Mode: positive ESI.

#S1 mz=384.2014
[m/z 117.0912 (I=100)[C6H13O2+]  m/z 175.1329 (I=35)[C9H19O3+]  m/z 349.1647 (I=32)[C19H25O6+ (loss of H2O + NH3)]  m/z 303.1592 (I=23)[C18H23O4+ (loss of CH7NO3)]  m/z 367.2686 (I=22)  m/z 367.1750 (I=19)  m/z 331.1541 (I=19)[C19H23O5+ (loss of 2 H2O + NH3)]  m/z 321.1698 (I=18)[C18H25O5+ (loss of CH5NO2)]  m/z 349.1270 (I=13)  m/z 115.0756 (I=12)[C6H11O2+]  m/z 233.1752 (I=11)[C12H25O4+]  m/z 285.1487 (I=10)[C18H21O3+ (loss of CH9NO4)]  m/z 243.1377 (I=10)  m/z 257.1538 (I=10)[C17H21O2+]]
ID: Likely formula C19H26O7 ([M+NH4]+, ion C19H30NO7+). Estimated probability 0.97. tR 376 s.

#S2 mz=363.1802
[m/z 363.1802 (I=100)[C20H27O6+ precursor]  m/z 345.1702 (I=80)[C20H25O5+ (loss of H2O)]  m/z 299.1645 (I=61)[C19H23O3+ (loss of CH2O2 + H2O)]  m/z 87.0446 (I=48)[C4H7O2+]  m/z 327.1595 (I=48)[C20H23O4+ (loss of 2 H2O)]  m/z 317.1749 (I=42)[C19H25O4+ (loss of CH2O2)]  m/z 281.1540 (I=37)[C19H21O2+ (loss of CH6O4)]  m/z 157.1012 (I=34)[C12H13+]  m/z 257.1537 (I=34)[C17H21O2+]  m/z 317.1384 (I=32)[C18H21O5+ (loss of C2H6O)]  m/z 119.0856 (I=31)[C9H11+]  m/z 271.1690 (I=30)  m/z 303.1595 (I=28)[C18H23O4+ (loss of C2H4O2)]  m/z 345.1322 (I=26)]
ID: Composition C20H27O6+; not identified further. Estimated probability 1.00. tR 374 s.

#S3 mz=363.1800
[m/z 363.1808 (I=100)[C20H27O6+ precursor]  m/z 345.1709 (I=71)[C20H25O5+ (loss of H2O)]  m/z 299.1646 (I=67)[C19H23O3+ (loss of CH2O2 + H2O)]  m/z 327.1594 (I=51)[C20H23O4+ (loss of 2 H2O)]  m/z 317.1755 (I=42)[C19H25O4+ (loss of CH2O2)]  m/z 281.1539 (I=36)[C19H21O2+ (loss of CH6O4)]  m/z 345.1329 (I=35)  m/z 271.1678 (I=34)  m/z 285.1492 (I=33)[C18H21O3+ (loss of C2H6O3)]  m/z 243.1380 (I=31)[C16H19O2+]  m/z 257.1537 (I=31)[C17H21O2+]  m/z 157.1009 (I=30)[C12H13+]  m/z 145.1011 (I=28)[C11H13+]  m/z 317.1382 (I=28)]
ID: Likely formula C20H26O6 ([M+H]+, ion C20H27O6+). Estimated probability 0.91. tR 381 s.

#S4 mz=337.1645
[m/z 319.1543 (I=100)[C18H23O5+ (loss of H2O)]  m/z 337.1648 (I=97)[C18H25O6+ precursor]  m/z 273.1487 (I=92)[C17H21O3+ (loss of CH2O2 + H2O)]  m/z 301.1433 (I=74)  m/z 291.1590 (I=66)[C17H23O4+ (loss of CH2O2)]  m/z 231.1380 (I=56)[C15H19O2+]  m/z 245.1544 (I=50)[C16H21O2+ (loss of C2H4O4)]  m/z 255.1381 (I=48)[C17H19O2+ (loss of CH6O4)]  m/z 159.1170 (I=44)[C12H15+]  m/z 171.1166 (I=43)[C13H15+]  m/z 157.1009 (I=41)[C12H13+]  m/z 185.1321 (I=41)[C14H17+]  m/z 259.1330 (I=40)[C16H19O3+ (loss of C2H6O3)]  m/z 133.1012 (I=40)[C10H13+]]
ID: Likely formula C18H24O6 ([M+H]+, ion C18H25O6+). Estimated probability 0.97. tR 371 s.

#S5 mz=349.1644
[m/z 349.1643 (I=100)[C19H25O6+ precursor]  m/z 331.1542 (I=69)[C19H23O5+ (loss of H2O)]  m/z 285.1487 (I=62)[C18H21O3+ (loss of CH2O2 + H2O)]  m/z 303.1595 (I=51)[C18H23O4+ (loss of CH2O2)]  m/z 243.1379 (I=49)[C16H19O2+]  m/z 313.1435 (I=40)[C19H21O4+ (loss of 2 H2O)]  m/z 257.1537 (I=39)[C17H21O2+ (loss of C2H4O4)]  m/z 331.1916 (I=30)  m/z 159.1168 (I=27)[C12H15+]  m/z 267.1382 (I=27)[C18H19O2+ (loss of CH6O4)]  m/z 157.1015 (I=27)[C12H13+]  m/z 225.1275 (I=26)[C16H17O+]  m/z 271.1333 (I=26)[C17H19O3+ (loss of C2H6O3)]  m/z 133.1011 (I=26)[C10H13+]]
ID: Composition C19H25O6+; not identified further. Estimated probability 1.00. tR 378 s.

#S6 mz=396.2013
[m/z 361.1650 (I=100)[C20H25O6+ (loss of H2O + NH3)]  m/z 379.1755 (I=59)[C20H27O7+ (loss of NH3)]  m/z 315.1590 (I=56)  m/z 333.1699 (I=40)[C19H25O5+ (loss of CH5NO2)]  m/z 343.1539 (I=40)  m/z 297.1486 (I=28)[C19H21O3+ (loss of CH9NO4)]  m/z 269.1538 (I=24)[C18H21O2+]  m/z 379.1363 (I=21)  m/z 396.2070 (I=20)[C20H30NO7+ precursor]  m/z 333.1327 (I=20)  m/z 287.1641 (I=19)[C18H23O3+]  m/z 361.1269 (I=18)  m/z 255.1382 (I=16)[C17H19O2+]  m/z 319.1537 (I=16)]
ID: Likely formula C20H26O7 ([M+NH4]+, ion C20H30NO7+). Estimated probability 0.97. tR 378 s.

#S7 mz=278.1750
[m/z 278.1750 (I=100)[C16H24NO3+ precursor]  m/z 81.0705 (I=62)[C6H9+]  m/z 109.0651 (I=31)[C7H9O+]  m/z 170.1176 (I=16)[C9H16NO2+]  m/z 79.0548 (I=11)[C6H7+]  m/z 152.1071 (I=9)[C9H14NO+]  m/z 107.0859 (I=8)[C8H11+]  m/z 126.0914 (I=5)[C7H12NO+]  m/z 153.0911 (I=4)[C9H13O2+]  m/z 110.0604 (I=3)[C6H8NO+]  m/z 232.1685 (I=3)  m/z 260.1608 (I=3)  m/z 260.1312 (I=3)  m/z 124.1121 (I=3)[C8H14N+]]
ID: Composition C16H24NO3+; not identified further. Estimated probability 1.00. tR 376 s.

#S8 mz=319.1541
[m/z 319.1543 (I=100)[C18H23O5+ precursor]  m/z 301.1437 (I=58)[C18H21O4+ (loss of H2O)]  m/z 273.1485 (I=50)[C17H21O3+ (loss of CH2O2)]  m/z 255.1382 (I=40)[C17H19O2+ (loss of CH2O2 + H2O)]  m/z 171.1168 (I=32)[C13H15+]  m/z 213.1276 (I=32)[C15H17O+]  m/z 227.1426 (I=31)  m/z 157.1010 (I=27)[C12H13+]  m/z 145.1011 (I=26)[C11H13+]  m/z 259.1320 (I=26)  m/z 301.1802 (I=26)  m/z 283.1330 (I=25)[C18H19O3+ (loss of 2 H2O)]  m/z 231.1380 (I=25)[C15H19O2+ (loss of C3H4O3)]  m/z 199.1119 (I=25)[C14H15O+]]
ID: Composition C18H23O5+; not identified further. Estimated probability 1.00. tR 375 s.

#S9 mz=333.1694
[m/z 333.1696 (I=100)[C19H25O5+ precursor]  m/z 315.1592 (I=66)[C19H23O4+ (loss of H2O)]  m/z 287.1643 (I=49)[C18H23O3+ (loss of CH2O2)]  m/z 269.1536 (I=45)[C18H21O2+ (loss of CH2O2 + H2O)]  m/z 157.1015 (I=31)[C12H13+]  m/z 297.1483 (I=27)  m/z 213.1276 (I=23)[C15H17O+]  m/z 241.1590 (I=23)[C17H21O+ (loss of C2H4O4)]  m/z 145.1012 (I=23)[C11H13+]  m/z 241.1223 (I=23)[C16H17O2+ (loss of C3H8O3)]  m/z 315.1960 (I=23)  m/z 287.1286 (I=23)[C17H19O4+ (loss of C2H6O)]  m/z 227.1435 (I=22)[C16H19O+]  m/z 187.1119 (I=22)[C13H15O+]]
ID: Composition C19H25O5+; not identified further. Estimated probability 1.00. tR 385 s.

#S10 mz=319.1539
[m/z 319.1542 (I=100)[C18H23O5+ precursor]  m/z 301.1439 (I=51)[C18H21O4+ (loss of H2O)]  m/z 273.1488 (I=42)[C17H21O3+ (loss of CH2O2)]  m/z 255.1379 (I=32)[C17H19O2+ (loss of CH2O2 + H2O)]  m/z 213.1273 (I=29)[C15H17O+]  m/z 171.1168 (I=27)[C13H15+]  m/z 301.1800 (I=26)  m/z 227.1427 (I=25)  m/z 259.1332 (I=23)[C16H19O3+ (loss of C2H4O2)]  m/z 157.1012 (I=23)[C12H13+]  m/z 159.1168 (I=23)[C12H15+]  m/z 283.1334 (I=22)[C18H19O3+ (loss of 2 H2O)]  m/z 185.1324 (I=22)[C14H17+]  m/z 241.1215 (I=21)]
ID: Composition C18H23O5+; not identified further. Estimated probability 1.00. tR 382 s.

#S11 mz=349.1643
[m/z 349.1647 (I=100)[C19H25O6+ precursor]  m/z 285.1487 (I=76)[C18H21O3+ (loss of CH2O2 + H2O)]  m/z 331.1542 (I=76)[C19H23O5+ (loss of H2O)]  m/z 303.1594 (I=63)[C18H23O4+ (loss of CH2O2)]  m/z 257.1538 (I=43)[C17H21O2+ (loss of C2H4O4)]  m/z 243.1379 (I=39)[C16H19O2+]  m/z 313.1435 (I=39)[C19H21O4+ (loss of 2 H2O)]  m/z 157.1013 (I=37)[C12H13+]  m/z 225.1276 (I=32)[C16H17O+]  m/z 271.1330 (I=31)[C17H19O3+ (loss of C2H6O3)]  m/z 229.1224 (I=29)[C15H17O2+]  m/z 239.1429 (I=28)[C17H19O+]  m/z 187.1120 (I=26)[C13H15O+]  m/z 145.1009 (I=25)[C11H13+]]
ID: Composition C19H25O6+; not identified further. Estimated probability 1.00. tR 372 s.

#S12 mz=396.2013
[m/z 361.1649 (I=100)[C20H25O6+ (loss of H2O + NH3)]  m/z 379.1768 (I=76)[C20H27O7+ (loss of NH3)]  m/z 315.1595 (I=64)[C19H23O4+ (loss of CH7NO3)]  m/z 343.1544 (I=63)[C20H23O5+ (loss of 2 H2O + NH3)]  m/z 333.1700 (I=55)[C19H25O5+ (loss of CH5NO2)]  m/z 131.0704 (I=46)[C6H11O3+]  m/z 297.1491 (I=33)[C19H21O3+ (loss of CH9NO4)]  m/z 361.1270 (I=29)  m/z 287.1646 (I=25)[C18H23O3+]  m/z 319.1547 (I=22)[C18H23O5+ (loss of C2H7NO2)]  m/z 396.2057 (I=21)[C20H30NO7+ precursor]  m/z 269.1531 (I=21)  m/z 379.1298 (I=21)  m/z 333.1331 (I=21)]
ID: Likely formula C20H26O7 ([M+NH4]+, ion C20H30NO7+). Estimated probability 0.96. tR 384 s.

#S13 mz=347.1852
[m/z 201.1121 (I=100)[C10H17O4+]  m/z 129.0547 (I=82)[C6H9O3+]  m/z 111.0444 (I=66)[C6H7O2+]  m/z 147.0652 (I=65)[C6H11O4+]  m/z 101.0601 (I=42)[C5H9O2+]  m/z 183.1019 (I=21)[C10H15O3+]  m/z 347.1858 (I=16)[C20H27O5+ precursor]  m/z 83.0497 (I=11)[C5H7O+]  m/z 329.1385 (I=9)  m/z 329.1743 (I=9)  m/z 301.1432 (I=8)  m/z 301.1794 (I=7)  m/z 283.1688 (I=7)  m/z 283.1328 (I=7)[C18H19O3+ (loss of C2H8O2)]]
ID: Composition C20H27O5+; not identified further. Estimated probability 1.00. tR 385 s.

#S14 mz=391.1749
[m/z 149.0234 (I=100)[C8H5O3+]  m/z 391.1748 (I=56)[C21H27O7+ precursor]  m/z 173.0811 (I=40)[C8H13O4+]  m/z 373.1660 (I=26)[C21H25O6+ (loss of H2O)]  m/z 327.1593 (I=22)[C20H23O4+ (loss of CH2O2 + H2O)]  m/z 345.1703 (I=17)[C20H25O5+ (loss of CH2O2)]  m/z 281.1540 (I=15)[C19H21O2+]  m/z 159.1171 (I=14)[C12H15+]  m/z 267.1390 (I=13)[C18H19O2+]  m/z 355.1519 (I=13)  m/z 239.1438 (I=13)[C17H19O+]  m/z 309.1491 (I=13)[C20H21O3+ (loss of CH6O4)]  m/z 119.0860 (I=12)[C9H11+]  m/z 299.1653 (I=12)[C19H23O3+ (loss of C2H4O4)]]
ID: Composition C21H27O7+; not identified further. Estimated probability 1.00. tR 382 s.

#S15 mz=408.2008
[m/z 373.1649 (I=100)[C21H25O6+ (loss of H2O + NH3)]  m/z 391.1774 (I=89)[C21H27O7+ (loss of NH3)]  m/z 327.1615 (I=58)  m/z 107.0859 (I=58)[C8H11+]  m/z 355.1563 (I=50)  m/z 345.1728 (I=42)  m/z 216.1750 (I=28)[C15H22N+]  m/z 309.1502 (I=27)[C20H21O3+ (loss of CH9NO4)]  m/z 170.1177 (I=27)[C9H16NO2+]  m/z 281.1553 (I=26)[C19H21O2+]  m/z 373.1279 (I=25)  m/z 331.1557 (I=23)[C19H23O5+ (loss of C2H7NO2)]  m/z 391.1374 (I=23)  m/z 345.1339 (I=22)[C19H21O6+ (loss of C2H9NO)]]
ID: Composition C21H30NO7+; not identified further. Estimated probability 0.97. tR 374 s.

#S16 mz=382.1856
[m/z 347.1490 (I=100)[C19H23O6+ (loss of H2O + NH3)]  m/z 365.1593 (I=78)  m/z 319.1543 (I=62)[C18H23O5+ (loss of CH5NO2)]  m/z 301.1436 (I=49)[C18H21O4+ (loss of CH7NO3)]  m/z 347.1863 (I=44)  m/z 329.1382 (I=39)  m/z 115.0756 (I=29)[C6H11O2+]  m/z 329.1752 (I=27)  m/z 255.1376 (I=26)  m/z 365.1973 (I=25)  m/z 301.1797 (I=25)  m/z 273.1488 (I=22)[C17H21O3+]  m/z 283.1332 (I=22)[C18H19O3+ (loss of CH9NO4)]  m/z 215.1279 (I=20)[C11H19O4+]]
ID: Likely formula C19H24O7 ([M+NH4]+, ion C19H28NO7+). Estimated probability 0.94. tR 373 s.

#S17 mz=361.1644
[m/z 361.1642 (I=100)[C20H25O6+ precursor]  m/z 343.1544 (I=41)[C20H23O5+ (loss of H2O)]  m/z 315.1599 (I=41)[C19H23O4+ (loss of CH2O2)]  m/z 297.1491 (I=38)[C19H21O3+ (loss of CH2O2 + H2O)]  m/z 269.1537 (I=20)[C18H21O2+ (loss of C2H4O4)]  m/z 171.1163 (I=19)  m/z 255.1381 (I=18)[C17H19O2+]  m/z 325.1442 (I=18)[C20H21O4+ (loss of 2 H2O)]  m/z 279.1387 (I=16)[C19H19O2+ (loss of CH6O4)]  m/z 241.1227 (I=15)[C16H17O2+]  m/z 145.1014 (I=15)[C11H13+]  m/z 143.0855 (I=14)[C11H11+]  m/z 157.1012 (I=14)[C12H13+]  m/z 119.0855 (I=14)[C9H11+]]
ID: Composition C20H25O6+; not identified further. Estimated probability 1.00. tR 371 s.

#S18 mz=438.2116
[m/z 403.1765 (I=100)[C22H27O7+ (loss of H2O + NH3)]  m/z 357.1699 (I=66)[C21H25O5+ (loss of CH7NO3)]  m/z 421.1916 (I=65)  m/z 385.1647 (I=53)[C22H25O6+ (loss of 2 H2O + NH3)]  m/z 375.1822 (I=45)[C21H27O6+ (loss of CH5NO2)]  m/z 339.1597 (I=38)[C21H23O4+ (loss of CH9NO4)]  m/z 311.1646 (I=32)[C20H23O3+]  m/z 329.1758 (I=29)[C20H25O4+]  m/z 375.1441 (I=24)[C20H23O7+ (loss of C2H9NO)]  m/z 343.1543 (I=22)[C20H23O5+ (loss of C2H9NO3)]  m/z 403.1366 (I=20)  m/z 361.1655 (I=19)[C20H25O6+ (loss of C2H7NO2)]  m/z 421.1443 (I=19)  m/z 297.1488 (I=19)[C19H21O3+]]
ID: Likely formula C22H28O8 ([M+NH4]+, ion C22H32NO8+). Estimated probability 0.94. tR 374 s.

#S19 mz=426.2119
[m/z 391.1764 (I=100)[C21H27O7+ (loss of H2O + NH3)]  m/z 373.1651 (I=66)[C21H25O6+ (loss of 2 H2O + NH3)]  m/z 345.1700 (I=65)[C20H25O5+ (loss of CH7NO3)]  m/z 409.1893 (I=43)  m/z 363.1811 (I=40)[C20H27O6+ (loss of CH5NO2)]  m/z 327.1597 (I=37)[C20H23O4+ (loss of CH9NO4)]  m/z 299.1648 (I=33)[C19H23O3+]  m/z 331.1540 (I=27)  m/z 215.1281 (I=26)[C11H19O4+]  m/z 317.1755 (I=25)[C19H25O4+]  m/z 391.1362 (I=23)  m/z 363.1432 (I=22)  m/z 180.1497 (I=22)  m/z 262.1220 (I=21)]
ID: Likely formula C21H28O8 ([M+NH4]+, ion C21H32NO8+). Estimated probability 0.94. tR 385 s.

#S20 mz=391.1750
[m/z 149.0234 (I=100)[C8H5O3+]  m/z 391.1758 (I=58)[C21H27O7+ precursor]  m/z 373.1655 (I=32)[C21H25O6+ (loss of H2O)]  m/z 327.1595 (I=27)[C20H23O4+ (loss of CH2O2 + H2O)]  m/z 309.1491 (I=16)[C20H21O3+ (loss of CH6O4)]  m/z 345.1703 (I=16)[C20H25O5+ (loss of CH2O2)]  m/z 355.1548 (I=16)[C21H23O5+ (loss of 2 H2O)]  m/z 285.1487 (I=16)[C18H21O3+]  m/z 173.0811 (I=14)[C8H13O4+]  m/z 107.0860 (I=12)[C8H11+]  m/z 299.1642 (I=12)[C19H23O3+ (loss of C2H4O4)]  m/z 229.1226 (I=11)[C15H17O2+]  m/z 281.1533 (I=11)  m/z 157.1012 (I=11)[C12H13+]]
ID: Composition C21H27O7+; not identified further. Estimated probability 1.00. tR 376 s.

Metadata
Source given for the study: environmental samples
Mass spectrometer: Q Exactive
Preparation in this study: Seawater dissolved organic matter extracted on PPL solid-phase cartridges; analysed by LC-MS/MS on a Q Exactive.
This injection: setting: coastal survey (MBHUI); extract: PPL solid phase extraction; material: seawater dissolved organic matter (PPL extract)
Project: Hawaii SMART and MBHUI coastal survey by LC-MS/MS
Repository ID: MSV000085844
